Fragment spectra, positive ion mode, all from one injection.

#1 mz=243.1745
strong (>30%): 185.1326 [C14H17+ loss of C3H6O]
medium (5-30%): 95.0859 [C7H11+] 105.0704 [C8H9+] 107.0859 [C8H11+] 143.0858 [C11H11+] 145.1016 [C11H13+ loss of C6H10O] 157.1014 [C12H13+ loss of C5H10O] 159.1169 [C12H15+ loss of C5H8O] 169.1011 [C13H13+ loss of C4H10O] 183.1170 [C14H15+ loss of C3H8O] 199.1483 [C15H19+ loss of C2H4O] 201.1631 225.1639 [C17H21+ loss of H2O] 243.1746 [C17H23O+ precursor]
weak (<5%): 93.0703 119.0862 [C9H11+] 131.0858 [C10H11+] 137.0962 170.1088 173.1326 187.1121 [C13H15O+ loss of C4H8] 201.1280
Result: Ion formula C17H23O+; adduct and structure open. Possibly formed in the source. (p = 0.99). tR 11.1 min.

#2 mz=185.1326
strong (>30%): 185.1326 [C14H17+ precursor]
medium (5-30%): 143.0858 [C11H11+ loss of C3H6] 157.1013 [C12H13+ loss of C2H4] 170.1091 [C13H14+•]
weak (<5%): 55.0549 [C4H7+] 69.0707 [C5H9+] 78.0756 79.0553 [C6H7+] 93.0702 [C7H9+ loss of C7H8] 105.0702 [C8H9+ loss of C6H8] 116.9723 128.0624 [C10H8+•] 129.0698 [C10H9+ loss of C4H8] 132.9671 142.0777 [C11H10+•] 145.1012 [C11H13+ loss of C3H4] 151.8049 155.0861 [C12H11+ loss of C2H6] 156.0933 [C12H12+•]
Result: Ion formula C14H17+; adduct and structure open. (p = 1.00). tR 11.1 min.

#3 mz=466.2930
strong (>30%): 325.2733
medium (5-30%): 55.0550 [C4H7+] 57.0341 [C3H5O+] 57.0707 [C4H9+] 62.0607 [C2H8NO+] 67.0551 [C5H7+] 69.0705 [C5H9+] 74.0970 [C4H12N+] 81.0702 [C6H9+] 83.0859 [C6H11+] 94.9652 95.0860 [C7H11+] 97.1016 [C7H13+] 121.1012 [C9H13+] 155.0106 [C3H8O5P+] 164.9479 164.9643 294.2787
Result: Fragments are those of a lysophosphatidylethanolamine. Mass fits LPE 17:1, C22H44NO7P, as [M+H]+. tR 11.1 min.

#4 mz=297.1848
strong (>30%): 159.1167 [C12H15+] 173.0967 [C12H13O+] 177.0911 [C11H13O2+] 297.1855 [C20H25O2+ precursor]
medium (5-30%): 81.0703 [C6H9+] 93.0704 [C7H9+] 95.0861 [C7H11+] 105.0704 [C8H9+] 107.0860 [C8H11+] 119.0859 [C9H11+] 121.1014 [C9H13+] 131.0861 [C10H11+] 145.1016 [C11H13+] 161.0963 [C11H13O+] 169.1010 [C13H13+] 171.1171 [C13H15+] 189.0915 [C12H13O2+] 209.1327 [C16H17+ loss of C4H8O2] 251.1785 269.1900 [C19H25O+ loss of CO] 279.1749 [C20H23O+ loss of H2O] 283.0301
Result: Ion formula C20H25O2+; adduct and structure open. (p = 1.00). tR 11.2 min.

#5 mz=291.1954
strong (>30%): 187.1483 [C14H19+] 191.1430 [C13H19O+] 245.1903 [C17H25O+ loss of CH2O2]
medium (5-30%): 69.0707 [C5H9+] 81.0704 [C6H9+] 85.0653 [C5H9O+] 95.0860 [C7H11+] 105.0703 [C8H9+] 119.0859 [C9H11+] 121.1014 [C9H13+] 123.0808 [C8H11O+] 133.1017 [C10H13+] 135.0810 [C9H11O+] 145.1014 [C11H13+] 159.1170 [C12H15+] 171.1170 [C13H15+] 173.1326 [C13H17+] 189.1644 [C14H21+] 227.1790 233.1545 [C15H21O2+ loss of C3H6O] 273.1849 [C18H25O2+ loss of H2O] 291.1950 [C18H27O3+ precursor]
Result: Ion formula C18H27O3+; adduct and structure open. (p = 1.00). tR 11.2 min.

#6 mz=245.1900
strong (>30%): 187.1480 [C14H19+ loss of C3H6O] 245.1895 [C17H25O+ precursor]
medium (5-30%): 71.0497 [C4H7O+] 85.0653 [C5H9O+] 95.0860 [C7H11+] 105.0703 [C8H9+] 107.0858 [C8H11+] 119.0856 [C9H11+] 131.0858 [C10H11+] 133.1012 [C10H13+] 145.1010 [C11H13+] 147.1170 [C11H15+ loss of C6H10O] 157.1017 [C12H13+ loss of C5H12O] 159.1174 [C12H15+ loss of C5H10O] 161.1328 [C12H17+ loss of C5H8O] 171.1174 [C13H15+ loss of C4H10O] 175.1479 [C13H19+ loss of C4H6O] 185.1328 [C14H17+ loss of C3H8O] 218.9810 227.1799 [C17H23+ loss of H2O]
weak (<5%): 81.0708 [C6H9+] 93.0703 [C7H9+]
Result: Ion formula C17H25O+; adduct and structure open. (p = 1.00) Possibly an in-source product of scan 5. tR 11.2 min.

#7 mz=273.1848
strong (>30%): 95.0861 [C7H11+] 145.1011 [C11H13+] 147.1174 [C11H15+] 171.1169 [C13H15+] 187.1483 [C14H19+ loss of C4H6O2] 197.1328 [C15H17+ loss of C3H8O2] 227.1794 [C17H23+ loss of CH2O2] 255.1745 [C18H23O+ loss of H2O] 273.1852 [C18H25O2+ precursor]
medium (5-30%): 81.0704 [C6H9+] 93.0703 [C7H9+] 105.0702 [C8H9+] 107.0859 [C8H11+] 119.0858 [C9H11+] 121.1015 [C9H13+] 131.0858 [C10H11+] 133.1014 [C10H13+] 157.1015 [C12H13+] 159.1168 [C12H15+] 185.1331 [C14H17+ loss of C4H8O2] 199.1482 [C15H19+ loss of C3H6O2] 215.1435 [C15H19O+ loss of C3H6O]
Result: Ion formula C18H25O2+; adduct and structure open. (p = 1.00). tR 11.2 min.
Ranked candidates for C18H24O2 [M+H]+: C=C1CCCC2(C)CC3OC(=O)C4(CC45CC5)C3CC12, p=6%; C=C1CCC2C(=CCCC)C(=O)OC2C2C(=C)CCC12, p=4%; O=C(O)C12CCCC1C1CCC3=CCCCC3=C1CC2, p=4%; none of these, p=86%

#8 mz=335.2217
strong (>30%): 191.1429 [C13H19O+] 217.1588 [C15H21O+] 335.2206 [C20H31O4+ precursor]
medium (5-30%): 69.0704 [C5H9+] 81.0703 [C6H9+] 83.0857 [C6H11+] 93.0703 [C7H9+] 95.0861 [C7H11+] 107.0856 [C8H11+] 119.0855 [C9H11+] 121.1017 [C9H13+] 123.0809 [C8H11O+] 135.0806 [C9H11O+] 137.0956 [C9H13O+] 147.1172 [C11H15+] 153.0915 [C9H13O2+] 159.1164 [C12H15+] 161.0964 [C11H13O+] 161.1322 [C12H17+] 173.1325 [C13H17+] 271.2039 289.2144
Result: Ion formula C20H31O4+; adduct and structure open. (p = 0.99). tR 11.2 min.

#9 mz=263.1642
strong (>30%): 175.0755 [C11H11O2+ loss of C5H12O] 193.0860 [C11H13O3+ loss of C5H10] 263.1641 [C16H23O3+ precursor]
medium (5-30%): 69.0704 [C5H9+] 81.0704 [C6H9+] 83.0858 [C6H11+] 93.0701 [C7H9+] 95.0860 [C7H11+] 99.0447 [C5H7O2+] 105.0701 [C8H9+] 107.0859 [C8H11+] 109.1016 [C8H13+] 121.1016 [C9H13+] 127.0392 [C6H7O3+] 137.1326 [C10H17+] 145.1013 [C11H13+] 163.1122 [C11H15O+] 164.1196 [C11H16O+•] 189.0909 [C12H13O2+ loss of C4H10O] 199.1478 [C15H19+ loss of CH2O2 + H2O] 207.1019 [C12H15O3+ loss of C4H8] 245.1537 [C16H21O2+ loss of H2O]
Result: Ion formula C16H23O3+; adduct and structure open. (p = 1.00). tR 11.3 min.
Ranked candidates for C16H24O4 [M+H-H2O]+: CC1CCCC=CC2CC(O)CC2C(O)C=CC(=O)O1, p=17%; none of these, p=83%

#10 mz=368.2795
strong (>30%): 74.0971 [C4H12N+]
medium (5-30%): 56.0395 57.0705 [C4H9+] 140.1046 219.0864
Result: Ion formula C21H38NO4+; adduct and structure open. (p = 0.97). tR 11.3 min.

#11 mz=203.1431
strong (>30%): 69.0704 [C5H9+] 95.0494 [C6H7O+] 105.0704 [C8H9+ loss of C6H10O] 119.0857 [C9H11+ loss of C5H8O] 157.1012 [C12H13+ loss of C2H6O] 159.1170 [C12H15+ loss of C2H4O] 203.1432 [C14H19O+ precursor]
medium (5-30%): 79.0548 [C6H7+] 81.0704 [C6H9+] 95.0859 [C7H11+] 97.0652 [C6H9O+] 107.0858 [C8H11+ loss of C6H8O] 131.0859 [C10H11+ loss of C4H8O] 133.1014 [C10H13+ loss of C4H6O] 142.0779 [C11H10+•] 143.0856 [C11H11+ loss of C3H8O] 145.1010 [C11H13+ loss of C3H6O] 161.0962 [C11H13O+ loss of C3H6] 170.1089 [C13H14+•] 175.1124 [C12H15O+ loss of C2H4] 175.1484 [C13H19+ loss of CO] 185.1327 [C14H17+ loss of H2O]
Result: Ion formula C14H19O+; adduct and structure open. (p = 1.00). tR 11.3 min.

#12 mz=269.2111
strong (>30%): 57.0705 [C4H9+] 67.0548 [C5H7+] 71.0862 [C5H11+] 81.0703 [C6H9+] 85.1016 [C6H13+] 95.0859 [C7H11+] 109.1015 [C8H13+] 169.1587 [C11H21O+] 209.1898 [C14H25O+ loss of C2H4O2] 269.2124 [C16H29O3+ precursor]
medium (5-30%): 55.0550 [C4H7+] 69.0704 [C5H9+] 79.0549 [C6H7+] 83.0497 [C5H7O+] 83.0861 [C6H11+] 93.0704 [C7H9+] 97.1016 [C7H13+] 107.0859 [C8H11+] 111.0445 [C6H7O2+] 121.1014 [C9H13+] 135.1168 [C10H15+] 151.1477 [C11H19+]
Result: Ion formula C16H29O3+; adduct and structure open. (p = 1.00). tR 11.3 min.

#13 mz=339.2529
strong (>30%): 71.0862 [C5H11+] 109.0650 [C7H9O+] 165.1274 [C11H17O+] 261.2216 [C18H29O+ loss of C2H6O3] 289.2161 [C19H29O2+ loss of CH6O2] 321.2423 [C20H33O3+ loss of H2O]
medium (5-30%): 55.0549 [C4H7+] 69.0706 [C5H9+] 79.0546 [C6H7+] 81.0704 [C6H9+] 93.0703 [C7H9+] 95.0859 [C7H11+] 99.0809 [C6H11O+] 107.0861 [C8H11+] 119.0855 [C9H11+] 121.0646 [C8H9O+] 147.1165 [C11H15+] 163.1113 [C11H15O+] 177.1273 [C12H17O+] 181.1589 [C12H21O+] 217.9879 307.2269 [C19H31O3+ loss of CH4O]
Result: Likely formula C20H34O4 ([M+H]+, ion C20H35O4+). (p = 0.98). tR 11.4 min.

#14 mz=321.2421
strong (>30%): 109.0651 [C7H9O+] 165.1274 [C11H17O+] 289.2161 [C19H29O2+ loss of CH4O] 321.2421 [C20H33O3+ precursor]
medium (5-30%): 67.0549 [C5H7+] 69.0705 [C5H9+] 79.0548 [C6H7+] 81.0705 [C6H9+] 93.0704 [C7H9+] 95.0860 [C7H11+] 97.0653 [C6H9O+] 105.0703 [C8H9+] 107.0859 [C8H11+] 109.1016 [C8H13+] 119.0858 [C9H11+] 121.1014 [C9H13+] 147.1169 [C11H15+] 161.1324 [C12H17+] 163.1117 [C11H15O+] 177.1274 [C12H17O+] 261.2212 [C18H29O+ loss of C2H4O2] 265.1798 [C16H25O3+ loss of C4H8]
Result: Ion formula C20H33O3+; adduct and structure open. (p = 1.00) Co-elutes with scan 13, which gives this ion as a fragment: possibly formed in the source. tR 11.4 min.

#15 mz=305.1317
strong (>30%): 232.0427 [C12H10NO2S+ loss of C4H11N] 288.1051 [C16H18NO2S+ loss of NH3]
medium (5-30%): 305.1314 [C16H21N2O2S+ precursor]
weak (<5%): 204.0478 246.0584 [C13H12NO2S+ loss of C3H9N]
Result: Likely formula C16H20N2O2S ([M+H]+, ion C16H21N2O2S+). (p = 0.93). tR 11.4 min.

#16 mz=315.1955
strong (>30%): 187.1118 [C13H15O+]
medium (5-30%): 171.0808 [C12H11O+] 199.1118 [C14H15O+] 213.1275 [C15H17O+] 227.1432 [C16H19O+ loss of C4H8O2] 269.1897 315.1952 [C20H27O3+ precursor]
weak (<5%): 131.0854 [C10H11+] 145.0649 [C10H9O+] 147.0805 [C10H11O+] 157.0644 209.1326 [C16H17+] 218.1650
Result: Neutral formula C20H26O3 ([M+H]+); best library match 1,4a-dimethyl-9-oxo-7-propan-2-yl-3,4,10,10a-tetrahydro-2H-phenanthrene-1-carboxylic acid, SMILES CC(C)c1ccc2c(c1)C(=O)CC1C(C)(C(=O)O)CCCC21C. Class: Prenol lipids. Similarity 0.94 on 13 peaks. tR 11.5 min.

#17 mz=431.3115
strong (>30%): 106.0503 [C3H8NO3+] 145.0608 [C5H9N2O3+]
medium (5-30%): 57.0706 [C4H9+] 60.0450 [C2H6NO+] 69.0706 [C5H9+] 83.0861 [C6H11+] 88.0397 [C3H6NO2+] 97.1018 [C7H13+] 116.0343 [C4H6NO3+] 135.1171 [C10H15+] 163.0718 [C5H11N2O4+] 220.0223 280.2635 [C18H34NO+] 298.2732 326.2682 395.2909 [C22H39N2O4+ loss of 2 H2O] 413.3010 [C22H41N2O5+ loss of H2O]
weak (<5%): 55.0550 71.0863 95.0862 [C7H11+] 233.2262 [C17H29+] 251.2369 [C17H31O+]
Result: Likely formula C22H42N2O6 ([M+H]+, ion C22H43N2O6+). Likely class: Carboxylic acids and derivatives. (p = 0.95). tR 11.6 min.
Ranked candidates for C22H42N2O6 [M+H]+: N-3-hydroxy-13-methyl-hexadecanoyl glycyl-serine, CC(C)CCCCCCCCCCCC(O)CC(=O)NCC(=O)NC(CO)C(=O)O, p=10%; none of these, p=90%

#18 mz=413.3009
strong (>30%): 145.0608 [C5H9N2O3+]
medium (5-30%): 74.0970 [C4H12N+] 116.0346 [C4H6NO3+] 395.2916 [C22H39N2O4+ loss of H2O]
weak (<5%): 57.0706 69.0704 70.0294 97.1016 187.0707 413.3007 [C22H41N2O5+ precursor]
Result: Ion formula C22H41N2O5+; adduct and structure open. This ion alone may not settle the call. (p = 0.92). tR 11.6 min.

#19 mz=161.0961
strong (>30%): 119.0860 [C9H11+ loss of C2H2O] 133.0649 [C9H9O+ loss of C2H4] 161.0960 [C11H13O+ precursor]
medium (5-30%): 63.0892 88.0218 91.0546 [C7H7+ loss of C4H6O] 105.0701 [C8H9+ loss of C3H4O] 133.1010 [C10H13+ loss of CO] 137.9865
Result: Ion formula C11H13O+; adduct and structure open. (p = 1.00). tR 11.6 min.

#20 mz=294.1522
strong (>30%): 204.1384 [C13H18NO+ loss of C3H6OS] 294.1523 [C16H24NO2S+ precursor]
medium (5-30%): 57.0342 [C3H5O+] 73.0113 [C3H5S+] 91.0217 [C3H7OS+] 148.0758 [C9H10NO+]
weak (<5%): 74.0970 121.0646 147.0673 159.0807 161.0838
Result: Likely formula C16H23NO2S ([M+H]+, ion C16H24NO2S+). (p = 0.83). tR 11.7 min.

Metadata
Sample origin: Stanieria cyanosphaera SAG 33.87
MS platform: Q Exactive HF
Study design: A panel of cyanobacterial strains was grown and sampled as culture supernatant (solid-phase extracted) and as cell pellet extract for non-targeted LC-MS/MS metabolomics. The study supports a native metabolomics screen for chymotrypsin-binding protease inhibitors. Blanks, a medium control and a QC are included.
Material: culture supernatant (SPE)
Extract: solid-phase extraction of supernatant
Method: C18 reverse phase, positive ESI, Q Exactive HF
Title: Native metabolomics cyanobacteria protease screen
